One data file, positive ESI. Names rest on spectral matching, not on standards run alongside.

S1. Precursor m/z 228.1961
55.054  39 (C4H7+)
67.054  30 (C5H7+)
81.069  54 (C6H9+)
83.088  7
95.087  46 (C7H11+)
96.088  12
97.066  56 (C6H9O+)
97.099  35 (C7H13+)
109.100  15 (C8H13+)
119.082  47
123.116  100 (C9H15+)
133.100  9 (C10H13+)
134.859  8
204.093  22
-> Ion formula C13H26NO2+; adduct and structure open. It comes off at 1504 s.

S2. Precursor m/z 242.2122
55.052  62 (C4H7+)
67.056  64 (C5H7+)
69.070  29 (C5H9+)
70.068  11
81.071  100 (C6H9+)
83.084  18 (C6H11+)
83.960  10
95.084  79 (C7H11+)
97.103  41 (C7H13+)
107.086  30 (C8H11+)
139.105  10
149.132  10 (C11H17+)
214.213  12
223.995  30
-> Ion formula C14H28NO2+; adduct and structure open. It comes off at 1482 s.

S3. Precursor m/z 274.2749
57.071  14 (C4H9+)
81.068  5
88.077  11 (C4H10NO+)
136.079  4
256.265  14 (C16H34NO+)
274.274  100 (C16H36NO2+ precursor)
-> Ion C16H36NO2+, likely [M+H]+ of C16H35NO2; structure open. It comes off at 1503 s.
Chance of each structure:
Lauryldiethanolamine, CCCCCCCCCCCCN(CCO)CCO as [M+H]+: 37%
Palmitic acid, CCCCCCCCCCCCCCCC(=O)O as [M+NH4]+: 16%
other: 47%

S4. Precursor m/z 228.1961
55.055  49 (C4H7+)
67.053  100 (C5H7+)
81.074  14
83.087  21 (C6H11+)
85.063  17
91.054  14 (C7H7+)
93.068  12
95.084  36 (C7H11+)
97.063  18
109.099  15 (C8H13+)
119.086  28 (C9H11+)
123.115  11 (C9H15+)
135.114  40
175.154  23
-> Ion formula C13H26NO2+; adduct and structure open. It comes off at 1502 s.

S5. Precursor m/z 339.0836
72.080  14 (C4H10N+)
104.985  22
109.103  6
160.043  100 (C6H10NO2S+)
163.017  8
180.045  6
186.059  31 (C8H12NO2S+)
190.033  24
-> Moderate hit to Pyochelin Methyl Ester, COC(=O)C1CSC(C2CSC(c3ccccc3O)=N2)N1C; C15H18N2O3S2 as [M+H]+. The formula is firmer than the structure. It comes off at 1513 s.

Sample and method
Sample origin: Streptomyces sp.
Instrument: 6530A Q-TOF LC/MS
This injection: latitude and longitude as deposited: 18.06 N, 89.48 W
Dataset: Mexican Actinobacterial Isolates
Accession: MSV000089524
